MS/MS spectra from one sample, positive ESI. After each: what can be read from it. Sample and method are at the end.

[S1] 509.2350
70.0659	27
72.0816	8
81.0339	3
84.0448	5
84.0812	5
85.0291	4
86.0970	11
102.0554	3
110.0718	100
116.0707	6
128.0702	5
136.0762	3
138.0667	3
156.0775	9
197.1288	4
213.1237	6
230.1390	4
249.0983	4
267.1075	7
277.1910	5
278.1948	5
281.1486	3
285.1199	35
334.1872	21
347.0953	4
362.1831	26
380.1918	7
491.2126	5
C22H33N6O8+; most likely C22H32N6O8 as [M+H]+. No structure assigned. Eluted at 6.4 min.
Annotated peaks: 70.0659 C4H8N+ | 72.0816 C4H10N+ | 84.0448 C4H6NO+ | 84.0812 C5H10N+ | 85.0291 C4H5O2+ | 86.0970 C5H12N+ | 110.0718 C5H8N3+ | 116.0707 C5H10NO2+ | 156.0775 C6H10N3O2+ | 213.1237 C10H17N2O3+ | 285.1199 C11H17N4O5+ | 334.1872 C15H28NO7+ (loss of C7H5N5O) | 347.0953 C10H15N6O8+ (loss of C12H18)

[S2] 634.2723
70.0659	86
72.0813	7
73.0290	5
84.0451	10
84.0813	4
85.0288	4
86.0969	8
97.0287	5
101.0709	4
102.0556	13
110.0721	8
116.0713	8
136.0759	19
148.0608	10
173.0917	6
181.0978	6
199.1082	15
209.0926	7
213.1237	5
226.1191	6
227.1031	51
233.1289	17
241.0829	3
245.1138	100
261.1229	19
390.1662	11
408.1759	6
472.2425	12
C29H40N5O11+; most likely C29H39N5O11 as [M+H]+. No structure assigned. Likely class: Polypeptides. Eluted at 6.4 min.
Annotated peaks: 70.0659 C4H8N+ | 72.0813 C4H10N+ | 73.0290 C3H5O2+ | 84.0451 C4H6NO+ | 85.0288 C4H5O2+ | 86.0969 C5H12N+ | 97.0287 C5H5O2+ | 102.0556 C4H8NO2+ | 110.0721 C5H8N3+ | 116.0713 C5H10NO2+ | 136.0759 C8H10NO+ | 148.0608 C5H10NO4+ | 181.0978 C9H13N2O2+ | 199.1082 C9H15N2O3+ | 209.0926 C10H13N2O3+ | 213.1237 C10H17N2O3+ | 226.1191 C10H16N3O3+ | 227.1031 C10H15N2O4+ | 233.1289 C13H17N2O2+ | 245.1138 C10H17N2O5+ | 390.1662 C19H24N3O6+ | 472.2425 C20H34N5O8+ (loss of C9H6O3)

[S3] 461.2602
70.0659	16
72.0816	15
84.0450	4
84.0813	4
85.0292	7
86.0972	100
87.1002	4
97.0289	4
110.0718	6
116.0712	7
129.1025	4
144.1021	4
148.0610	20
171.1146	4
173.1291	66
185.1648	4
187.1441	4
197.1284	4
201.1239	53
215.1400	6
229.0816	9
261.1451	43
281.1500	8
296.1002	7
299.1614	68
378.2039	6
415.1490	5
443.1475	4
C20H37N4O8+; most likely C20H36N4O8 as [M+H]+. No structure assigned. Eluted at 6.4 min.
Annotated peaks: 70.0659 C4H8N+ | 72.0816 C4H10N+ | 84.0450 C4H6NO+ | 84.0813 C5H10N+ | 85.0292 C4H5O2+ | 86.0972 C5H12N+ | 110.0718 C5H8N3+ | 116.0712 C5H10NO2+ | 144.1021 C7H14NO2+ | 148.0610 C5H10NO4+ | 173.1291 C8H17N2O2+ | 201.1239 C9H17N2O3+ | 215.1400 C10H19N2O3+ | 261.1451 C11H21N2O5+ | 281.1500 C14H21N2O4+ (loss of C6H16N2O4) | 299.1614 C14H23N2O5+ (loss of C6H14N2O3) | 378.2039 C19H28N3O5+ (loss of CH9NO3)

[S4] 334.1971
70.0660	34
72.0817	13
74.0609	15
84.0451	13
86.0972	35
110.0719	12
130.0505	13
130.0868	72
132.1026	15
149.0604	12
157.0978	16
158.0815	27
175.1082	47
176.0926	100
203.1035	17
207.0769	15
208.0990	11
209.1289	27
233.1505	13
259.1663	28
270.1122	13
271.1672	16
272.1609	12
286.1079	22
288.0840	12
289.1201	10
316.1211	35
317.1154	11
C14H28N3O6+; most likely C14H27N3O6 as [M+H]+. No structure assigned. Eluted at 6.4 min.
Annotated peaks: 70.0660 C4H8N+ | 72.0817 C4H10N+ | 74.0609 C3H8NO+ | 84.0451 C4H6NO+ | 86.0972 C5H12N+ | 110.0719 C5H8N3+ | 130.0505 C5H8NO3+ | 130.0868 C6H12NO2+ | 132.1026 C6H14NO2+ | 149.0604 C9H9O2+ (loss of C5H19N3O4) | 157.0978 C7H13N2O2+ (loss of C7H15NO4) | 158.0815 C7H12NO3+ (loss of C7H16N2O3) | 175.1082 C7H15N2O3+ (loss of C7H13NO3) | 176.0926 C7H14NO4+ (loss of C7H14N2O2) | 203.1035 C8H15N2O4+ (loss of C6H13NO2) | 209.1289 C11H17N2O2+ (loss of C3H11NO4) | 233.1505 C10H21N2O4+ (loss of C4H7NO2) | 259.1663 C12H23N2O4+ (loss of C2H5NO2) | 271.1672 C13H23N2O4+ (loss of CH5NO2) | 272.1609 C12H22N3O4+ (loss of C2H6O2)

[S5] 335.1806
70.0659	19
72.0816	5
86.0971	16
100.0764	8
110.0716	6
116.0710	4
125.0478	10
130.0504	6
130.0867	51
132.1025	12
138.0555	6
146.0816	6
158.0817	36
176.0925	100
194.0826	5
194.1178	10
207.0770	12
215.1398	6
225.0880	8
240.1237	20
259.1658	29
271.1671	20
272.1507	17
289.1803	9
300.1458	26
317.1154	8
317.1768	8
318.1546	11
Ion formula C14H27N2O7+; adduct and structure open. Likely class: Carboxylic acids and derivatives. Eluted at 6.4 min.
Annotated peaks: 70.0659 C4H8N+ | 72.0816 C4H10N+ | 86.0971 C5H12N+ | 100.0764 C5H10NO+ | 116.0710 C5H10NO2+ | 130.0504 C5H8NO3+ | 130.0867 C6H12NO2+ | 132.1025 C6H14NO2+ | 138.0555 C7H8NO2+ (loss of C7H19NO5) | 146.0816 C6H12NO3+ (loss of C8H15NO4) | 158.0817 C7H12NO3+ (loss of C7H15NO4) | 176.0925 C7H14NO4+ (loss of C7H13NO3) | 194.1178 C11H16NO2+ (loss of C3H11NO5) | 215.1398 C10H19N2O3+ (loss of C4H8O4) | 240.1237 C12H18NO4+ (loss of C2H9NO3) | 259.1658 C12H23N2O4+ (loss of C2H4O3) | 271.1671 C13H23N2O4+ (loss of CH2O2 + H2O) | 272.1507 C13H22NO5+ (loss of CH5NO2) | 300.1458 C14H22NO6+ (loss of H2O + NH3)

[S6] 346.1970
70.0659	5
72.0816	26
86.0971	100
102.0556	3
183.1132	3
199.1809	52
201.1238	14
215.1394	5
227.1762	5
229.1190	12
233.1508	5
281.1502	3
C15H28N3O6+; most likely C15H27N3O6 as [M+H]+. No structure assigned. Eluted at 6.5 min.
Structure candidates for C15H27N3O6 [M+H]+, most likely first: Leu-Asp-Val, CC(C)CC(N)C(=O)NC(CC(=O)O)C(=O)NC(C(=O)O)C(C)C (16%) | Ile-Asp-Val, CCC(C)C(N)C(=O)NC(CC(=O)O)C(=O)NC(C(=O)O)C(C)C (6%) | Glu-Val-Val, CC(C)C(NC(=O)C(NC(=O)C(N)CCC(=O)O)C(C)C)C(=O)O (5%) | Asp-Leu-Val, CC(C)CC(NC(=O)C(N)CC(=O)O)C(=O)NC(C(=O)O)C(C)C (4%) | something else (69%)
Annotated peaks: 70.0659 C4H8N+ | 72.0816 C4H10N+ | 86.0971 C5H12N+ | 199.1809 C11H23N2O+ (loss of C4H5NO5) | 201.1238 C9H17N2O3+ (loss of C6H11NO3) | 215.1394 C10H19N2O3+ (loss of C5H9NO3) | 227.1762 C12H23N2O2+ (loss of C3H5NO4) | 229.1190 C10H17N2O4+ (loss of C5H11NO2) | 233.1508 C10H21N2O4+ (loss of C5H7NO2)

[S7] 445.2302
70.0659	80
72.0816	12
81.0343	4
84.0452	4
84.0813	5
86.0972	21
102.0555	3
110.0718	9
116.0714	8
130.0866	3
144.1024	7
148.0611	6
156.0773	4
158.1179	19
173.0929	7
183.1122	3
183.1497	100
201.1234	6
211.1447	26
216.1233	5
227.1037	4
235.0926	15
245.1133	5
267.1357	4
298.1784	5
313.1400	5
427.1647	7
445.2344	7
C19H33N4O8+; most likely C19H32N4O8 as [M+H]+. No structure assigned. Likely class: Polypeptides. Eluted at 6.4 min.
Annotated peaks: 70.0659 C4H8N+ | 72.0816 C4H10N+ | 81.0343 C5H5O+ | 84.0813 C5H10N+ | 86.0972 C5H12N+ | 110.0718 C5H8N3+ | 116.0714 C5H10NO2+ | 144.1024 C7H14NO2+ | 148.0611 C5H10NO4+ | 158.1179 C8H16NO2+ | 173.0929 C7H13N2O3+ | 183.1497 C10H19N2O+ | 201.1234 C9H17N2O3+ | 211.1447 C11H19N2O2+ | 216.1233 C10H18NO4+ | 235.0926 C8H15N2O6+ | 298.1784 C14H24N3O4+ (loss of C5H9NO4) | 313.1400 C14H21N2O6+ (loss of C5H12N2O2) | 445.2344 precursor

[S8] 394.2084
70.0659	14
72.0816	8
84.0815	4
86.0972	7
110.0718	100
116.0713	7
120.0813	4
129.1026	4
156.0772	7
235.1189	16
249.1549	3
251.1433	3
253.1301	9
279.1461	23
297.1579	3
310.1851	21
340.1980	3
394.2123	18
C18H28N5O5+; most likely C18H27N5O5 as [M+H]+. No structure assigned. Likely class: Carboxylic acids and derivatives. Eluted at 6.4 min.
Annotated peaks: 70.0659 C4H8N+ | 72.0816 C4H10N+ | 86.0972 C5H12N+ | 110.0718 C5H8N3+ | 116.0713 C5H10NO2+ | 129.1026 C6H13N2O+ | 156.0772 C6H10N3O2+ | 253.1301 C11H17N4O3+ (loss of C7H11NO2) | 279.1461 C13H19N4O3+ (loss of C5H9NO2) | 394.2123 precursor

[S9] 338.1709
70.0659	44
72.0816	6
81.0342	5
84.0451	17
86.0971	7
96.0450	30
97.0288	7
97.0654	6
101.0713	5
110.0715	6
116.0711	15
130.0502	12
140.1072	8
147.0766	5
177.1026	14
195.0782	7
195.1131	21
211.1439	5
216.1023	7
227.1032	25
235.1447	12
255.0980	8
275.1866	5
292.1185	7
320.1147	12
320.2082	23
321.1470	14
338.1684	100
Unknown. Eluted at 6.5 min.

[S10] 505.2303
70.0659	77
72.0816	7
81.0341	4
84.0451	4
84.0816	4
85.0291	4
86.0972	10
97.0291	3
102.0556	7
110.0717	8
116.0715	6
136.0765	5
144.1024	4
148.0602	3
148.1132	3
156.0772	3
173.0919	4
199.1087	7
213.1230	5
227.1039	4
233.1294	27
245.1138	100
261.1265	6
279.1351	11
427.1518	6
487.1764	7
C24H33N4O8+; most likely C24H32N4O8 as [M+H]+. No structure assigned. Eluted at 6.4 min.
Structure candidates for C24H32N4O8 [M+H]+, most likely first: O=C(O)CCC(NC(=O)C1CCCN1C(=O)C(Cc1ccc(O)cc1)NC(=O)C1CCCN1)C(=O)O (in silico) (16%) | something else (84%)
Annotated peaks: 70.0659 C4H8N+ | 72.0816 C4H10N+ | 85.0291 C4H5O2+ | 86.0972 C5H12N+ | 102.0556 C4H8NO2+ | 110.0717 C5H8N3+ | 116.0715 C5H10NO2+ | 136.0765 C8H10NO+ | 199.1087 C9H15N2O3+ | 227.1039 C10H15N2O4+ | 233.1294 C13H17N2O2+ | 245.1138 C10H17N2O5+ | 279.1351 C14H19N2O4+ | 427.1518 C22H23N2O7+ (loss of C2H10N2O)

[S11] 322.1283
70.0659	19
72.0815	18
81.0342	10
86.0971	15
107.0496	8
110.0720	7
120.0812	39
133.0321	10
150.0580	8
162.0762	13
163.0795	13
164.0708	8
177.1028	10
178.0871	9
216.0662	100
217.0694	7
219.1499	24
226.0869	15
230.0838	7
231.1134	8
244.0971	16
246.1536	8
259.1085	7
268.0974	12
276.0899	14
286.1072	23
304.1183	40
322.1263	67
Unknown. Eluted at 6.4 min.

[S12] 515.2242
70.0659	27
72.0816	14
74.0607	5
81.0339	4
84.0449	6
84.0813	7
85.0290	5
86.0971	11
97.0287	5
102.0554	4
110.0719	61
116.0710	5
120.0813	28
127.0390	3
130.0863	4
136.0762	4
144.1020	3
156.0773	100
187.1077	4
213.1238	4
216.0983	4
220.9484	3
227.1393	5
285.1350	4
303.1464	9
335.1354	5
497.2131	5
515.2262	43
C24H31N6O7+; most likely C24H30N6O7 as [M+H]+. No structure assigned. Eluted at 6.4 min.
Annotated peaks: 70.0659 C4H8N+ | 72.0816 C4H10N+ | 74.0607 C3H8NO+ | 81.0339 C5H5O+ | 84.0449 C4H6NO+ | 84.0813 C5H10N+ | 85.0290 C4H5O2+ | 86.0971 C5H12N+ | 97.0287 C5H5O2+ | 110.0719 C5H8N3+ | 116.0710 C5H10NO2+ | 120.0813 C8H10N+ | 156.0773 C6H10N3O2+ | 216.0983 C8H14N3O4+ | 227.1393 C11H19N2O3+ | 303.1464 C15H19N4O3+ | 335.1354 C15H19N4O5+ (loss of C9H12N2O2) | 515.2262 precursor

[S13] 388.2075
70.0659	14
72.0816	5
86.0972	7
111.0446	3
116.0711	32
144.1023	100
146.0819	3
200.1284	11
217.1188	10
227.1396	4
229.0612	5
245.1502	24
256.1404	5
C17H30N3O7+; most likely C17H29N3O7 as [M+H]+. No structure assigned. Likely class: Carboxylic acids and derivatives. Eluted at 6.4 min.
Annotated peaks: 70.0659 C4H8N+ | 72.0816 C4H10N+ | 86.0972 C5H12N+ | 116.0711 C5H10NO2+ | 144.1023 C7H14NO2+ | 200.1284 C10H18NO3+ (loss of C7H12N2O4) | 217.1188 C9H17N2O4+ (loss of C8H13NO3) | 245.1502 C11H21N2O4+ (loss of C6H9NO3) | 256.1404 C9H22NO7+ (loss of C8H8N2)

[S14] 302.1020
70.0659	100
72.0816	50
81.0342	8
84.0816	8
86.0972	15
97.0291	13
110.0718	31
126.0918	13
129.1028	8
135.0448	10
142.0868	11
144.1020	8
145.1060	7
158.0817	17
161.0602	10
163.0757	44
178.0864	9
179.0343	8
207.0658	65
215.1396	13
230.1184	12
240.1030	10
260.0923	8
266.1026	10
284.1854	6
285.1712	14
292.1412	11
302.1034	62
Best ion formula, uncertain: C16H16NO5+. Eluted at 6.4 min.
Annotated peaks: 70.0659 C4H8N+ | 72.0816 C4H10N+ | 81.0342 C5H5O+ | 84.0816 C5H10N+ | 97.0291 C5H5O2+ | 135.0448 C8H7O2+ (loss of C8H9NO3) | 161.0602 C10H9O2+ (loss of C6H7NO3) | 163.0757 C10H11O2+ (loss of C6H5NO3) | 178.0864 C10H12NO2+ (loss of C6H4O3) | 179.0343 C9H7O4+ (loss of C7H9NO) | 207.0658 C11H11O4+ (loss of C5H5NO) | 230.1184 C14H16NO2+ (loss of C2O3) | 240.1030 C15H14NO2+ (loss of CH2O3) | 260.0923 C14H14NO4+ (loss of C2H2O) | 302.1034 precursor

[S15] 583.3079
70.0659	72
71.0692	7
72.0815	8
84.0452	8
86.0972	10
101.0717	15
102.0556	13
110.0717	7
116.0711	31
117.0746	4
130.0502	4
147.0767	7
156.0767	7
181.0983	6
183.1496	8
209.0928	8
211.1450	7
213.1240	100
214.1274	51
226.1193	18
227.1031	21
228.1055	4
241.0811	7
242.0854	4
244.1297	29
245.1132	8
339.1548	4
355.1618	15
C26H43N6O9+; most likely C26H42N6O9 as [M+H]+. No structure assigned. Eluted at 6.4 min.
Annotated peaks: 70.0659 C4H8N+ | 72.0815 C4H10N+ | 84.0452 C4H6NO+ | 86.0972 C5H12N+ | 101.0717 C4H9N2O+ | 102.0556 C4H8NO2+ | 110.0717 C5H8N3+ | 116.0711 C5H10NO2+ | 147.0767 C5H11N2O3+ | 156.0767 C6H10N3O2+ | 181.0983 C9H13N2O2+ | 183.1496 C10H19N2O+ | 209.0928 C10H13N2O3+ | 211.1450 C11H19N2O2+ | 213.1240 C10H17N2O3+ | 226.1193 C10H16N3O3+ | 227.1031 C10H15N2O4+ | 244.1297 C10H18N3O4+ | 355.1618 C15H23N4O6+

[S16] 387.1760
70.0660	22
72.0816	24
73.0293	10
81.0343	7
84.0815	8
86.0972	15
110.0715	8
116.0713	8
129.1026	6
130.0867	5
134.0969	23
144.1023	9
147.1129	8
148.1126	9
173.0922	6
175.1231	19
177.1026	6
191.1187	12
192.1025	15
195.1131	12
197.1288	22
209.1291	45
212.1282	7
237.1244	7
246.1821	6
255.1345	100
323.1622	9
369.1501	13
C17H27N2O8+; most likely C17H26N2O8 as [M+H]+. No structure assigned. Eluted at 6.4 min.
Annotated peaks: 70.0660 C4H8N+ | 72.0816 C4H10N+ | 73.0293 C3H5O2+ | 81.0343 C5H5O+ | 84.0815 C5H10N+ | 86.0972 C5H12N+ | 116.0713 C5H10NO2+ | 129.1026 C6H13N2O+ | 130.0867 C6H12NO2+ | 134.0969 C9H12N+ | 144.1023 C7H14NO2+ | 147.1129 C6H15N2O2+ | 148.1126 C10H14N+ | 173.0922 C7H13N2O3+ | 175.1231 C11H15N2+ | 177.1026 C10H13N2O+ | 191.1187 C11H15N2O+ (loss of C6H12O7) | 192.1025 C11H14NO2+ (loss of C6H13NO6) | 195.1131 C10H15N2O2+ (loss of C7H12O6) | 197.1288 C10H17N2O2+ (loss of C7H10O6) | 209.1291 C11H17N2O2+ (loss of C6H10O6) | 212.1282 C11H18NO3+ (loss of C6H9NO5) | 237.1244 C12H17N2O3+ (loss of C5H10O5) | 255.1345 C12H19N2O4+ (loss of C5H8O4) | 323.1622 C16H23N2O5+ (loss of CH2O2 + H2O)

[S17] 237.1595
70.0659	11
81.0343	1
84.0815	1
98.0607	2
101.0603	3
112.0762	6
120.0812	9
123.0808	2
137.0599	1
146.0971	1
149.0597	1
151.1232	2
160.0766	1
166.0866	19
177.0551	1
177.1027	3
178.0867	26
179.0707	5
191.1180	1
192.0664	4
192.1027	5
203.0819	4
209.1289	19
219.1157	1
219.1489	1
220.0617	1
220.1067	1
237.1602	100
Ion formula C13H21N2O2+; adduct and structure open. Eluted at 6.5 min.
Annotated peaks: 70.0659 C4H8N+ (loss of C9H13NO2) | 98.0607 C5H8NO+ (loss of C8H13NO) | 101.0603 C5H9O2+ (loss of C8H12N2) | 112.0762 C6H10NO+ (loss of C7H11NO) | 120.0812 C8H10N+ (loss of C5H11NO2) | 123.0808 C8H11O+ (loss of C5H10N2O) | 149.0597 C9H9O2+ (loss of C4H12N2) | 151.1232 C9H15N2+ (loss of C4H6O2) | 166.0866 C9H12NO2+ (loss of C4H9N) | 177.1027 C10H13N2O+ (loss of C3H8O) | 178.0867 C10H12NO2+ (loss of C3H9N) | 191.1180 C11H15N2O+ (loss of C2H6O) | 192.1027 C11H14NO2+ (loss of C2H7N) | 209.1289 C11H17N2O2+ (loss of C2H4) | 237.1602 precursor

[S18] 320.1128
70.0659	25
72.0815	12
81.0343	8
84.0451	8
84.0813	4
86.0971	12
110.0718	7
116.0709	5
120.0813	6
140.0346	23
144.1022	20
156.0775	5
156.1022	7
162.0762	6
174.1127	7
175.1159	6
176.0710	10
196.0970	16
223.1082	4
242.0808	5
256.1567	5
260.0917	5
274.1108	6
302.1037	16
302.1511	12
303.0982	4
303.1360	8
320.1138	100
Ion formula C16H18NO6+; adduct and structure open. Eluted at 6.4 min.
Annotated peaks: 70.0659 C4H8N+ | 72.0815 C4H10N+ | 81.0343 C5H5O+ | 84.0451 C4H6NO+ | 84.0813 C5H10N+ | 86.0971 C5H12N+ | 116.0709 C5H10NO2+ | 120.0813 C8H10N+ | 140.0346 C6H6NO3+ (loss of C10H12O3) | 156.1022 C8H14NO2+ (loss of C8H4O4) | 162.0762 C6H12NO4+ (loss of C10H6O2) | 176.0710 C10H10NO2+ (loss of C6H8O4) | 196.0970 C10H14NO3+ (loss of C6H4O3) | 302.1037 C16H16NO5+ (loss of H2O) | 320.1138 precursor

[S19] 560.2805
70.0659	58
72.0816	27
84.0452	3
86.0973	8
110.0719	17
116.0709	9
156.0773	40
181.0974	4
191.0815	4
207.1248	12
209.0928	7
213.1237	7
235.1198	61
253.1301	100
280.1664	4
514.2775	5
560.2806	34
C26H38N7O7+; most likely C26H37N7O7 as [M+H]+. No structure assigned. Eluted at 6.4 min.
Annotated peaks: 70.0659 C4H8N+ | 72.0816 C4H10N+ | 86.0973 C5H12N+ | 110.0719 C5H8N3+ | 116.0709 C5H10NO2+ | 156.0773 C6H10N3O2+ | 181.0974 C9H13N2O2+ | 191.0815 C10H11N2O2+ | 207.1248 C10H15N4O+ | 209.0928 C10H13N2O3+ | 213.1237 C10H17N2O3+ | 235.1198 C11H15N4O2+ | 560.2806 precursor

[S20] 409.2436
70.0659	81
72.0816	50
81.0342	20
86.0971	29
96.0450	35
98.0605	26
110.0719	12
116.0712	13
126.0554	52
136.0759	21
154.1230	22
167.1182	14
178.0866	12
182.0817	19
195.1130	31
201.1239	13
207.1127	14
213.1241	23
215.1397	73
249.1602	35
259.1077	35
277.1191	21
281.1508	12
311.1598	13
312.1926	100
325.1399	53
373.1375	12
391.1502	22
C20H33N4O5+; most likely C20H32N4O5 as [M+H]+. No structure assigned. Eluted at 6.4 min.
Annotated peaks: 70.0659 C4H8N+ | 72.0816 C4H10N+ | 81.0342 C5H5O+ | 86.0971 C5H12N+ | 96.0450 C5H6NO+ | 98.0605 C5H8NO+ | 110.0719 C5H8N3+ | 116.0712 C5H10NO2+ | 126.0554 C6H8NO2+ | 136.0759 C8H10NO+ | 154.1230 C9H16NO+ | 167.1182 C9H15N2O+ | 178.0866 C10H12NO2+ | 182.0817 C9H12NO3+ | 195.1130 C10H15N2O2+ | 201.1239 C9H17N2O3+ | 213.1241 C10H17N2O3+ (loss of C10H16N2O2) | 215.1397 C10H19N2O3+ (loss of C10H14N2O2) | 249.1602 C14H21N2O2+ (loss of C6H12N2O3) | 277.1191 C14H17N2O4+ (loss of C6H16N2O) | 281.1508 C14H21N2O4+ (loss of C6H12N2O) | 312.1926 C15H26N3O4+ (loss of C5H7NO)

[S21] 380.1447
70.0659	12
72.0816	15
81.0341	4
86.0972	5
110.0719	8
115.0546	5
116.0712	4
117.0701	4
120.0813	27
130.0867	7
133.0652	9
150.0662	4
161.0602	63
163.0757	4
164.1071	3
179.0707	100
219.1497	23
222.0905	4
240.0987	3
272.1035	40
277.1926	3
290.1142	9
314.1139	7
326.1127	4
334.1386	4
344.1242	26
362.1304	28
Best ion formula, uncertain: C17H22N3O7+. Eluted at 6.4 min.
Annotated peaks: 70.0659 C4H8N+ | 72.0816 C4H10N+ | 86.0972 C5H12N+ | 110.0719 C5H8N3+ | 115.0546 C9H7+ | 116.0712 C5H10NO2+ | 117.0701 C9H9+ | 120.0813 C8H10N+ | 130.0867 C6H12NO2+ | 133.0652 C9H9O+ | 161.0602 C10H9O2+ | 179.0707 C10H11O3+ | 219.1497 C13H19N2O+ (loss of C4H3NO6) | 272.1035 C14H14N3O3+ (loss of C3H8O4) | 290.1142 C14H16N3O4+ (loss of C3H6O3) | 314.1139 C16H16N3O4+ (loss of CH6O3)

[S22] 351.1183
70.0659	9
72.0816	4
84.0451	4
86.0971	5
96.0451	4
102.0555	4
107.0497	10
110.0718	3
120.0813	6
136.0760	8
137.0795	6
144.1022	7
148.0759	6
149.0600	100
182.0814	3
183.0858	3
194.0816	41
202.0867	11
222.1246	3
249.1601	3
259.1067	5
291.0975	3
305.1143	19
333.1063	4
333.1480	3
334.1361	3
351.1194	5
C16H19N2O7+; most likely C16H18N2O7 as [M+H]+. No structure assigned. Eluted at 6.5 min.
Annotated peaks: 70.0659 C4H8N+ | 72.0816 C4H10N+ | 86.0971 C5H12N+ | 107.0497 C7H7O+ | 120.0813 C8H10N+ | 136.0760 C8H10NO+ | 144.1022 C7H14NO2+ | 148.0759 C9H10NO+ | 149.0600 C9H9O2+ | 194.0816 C10H12NO3+ (loss of C6H7NO4) | 202.0867 C12H12NO2+ (loss of C4H7NO5) | 305.1143 C15H17N2O5+ (loss of CH2O2) | 351.1194 precursor

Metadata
Source given for the study: cereal vinegar sediment (food)
MS platform: Q Exactive HF-X
Sample metadata: extract: 80% methanol; material: cereal vinegar sediment; method: positive mode, HSS T3, Q Exactive HF-X
Study: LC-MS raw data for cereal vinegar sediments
